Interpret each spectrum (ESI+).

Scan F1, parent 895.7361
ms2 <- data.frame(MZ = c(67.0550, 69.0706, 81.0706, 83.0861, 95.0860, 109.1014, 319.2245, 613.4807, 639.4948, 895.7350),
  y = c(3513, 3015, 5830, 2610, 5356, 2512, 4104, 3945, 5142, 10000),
  ion = c("C5H7+", "C5H9+", "C6H9+", "C6H11+", "C7H11+", "C8H13+", NA, NA, NA, "C55H100NaO7+ (precursor)"))
What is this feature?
Best ion formula, uncertain: C55H100NaO7+. RT 24.3 min.

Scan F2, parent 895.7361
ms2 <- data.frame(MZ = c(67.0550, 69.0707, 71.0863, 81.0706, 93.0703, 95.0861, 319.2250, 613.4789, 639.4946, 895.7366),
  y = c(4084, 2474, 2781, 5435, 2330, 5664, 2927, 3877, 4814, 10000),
  ion = c("C5H7+", "C5H9+", "C5H11+", "C6H9+", "C7H9+", "C7H11+", "C18H32NaO3+", NA, NA, "C55H100NaO7+ (precursor)"))
What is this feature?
Best ion formula, uncertain: C55H100NaO7+. RT 24.5 min.

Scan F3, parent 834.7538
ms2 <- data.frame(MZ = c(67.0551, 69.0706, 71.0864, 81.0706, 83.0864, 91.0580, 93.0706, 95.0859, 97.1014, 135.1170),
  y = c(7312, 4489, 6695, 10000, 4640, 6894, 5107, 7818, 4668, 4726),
  ion = c("C5H7+", "C5H9+", "C5H11+", "C6H9+", "C6H11+", NA, "C7H9+", "C7H11+", "C7H13+", "C10H15+"))
Which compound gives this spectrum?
Composition C52H100NO6+; not identified further. Confidence 0.95. RT 23.6 min.

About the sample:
Organism: Homo sapiens
MS platform: Q Exactive Plus
Run details: extract: MTBE/methanol; material: blood plasma; clinical group: lean, no diabetes
Dataset: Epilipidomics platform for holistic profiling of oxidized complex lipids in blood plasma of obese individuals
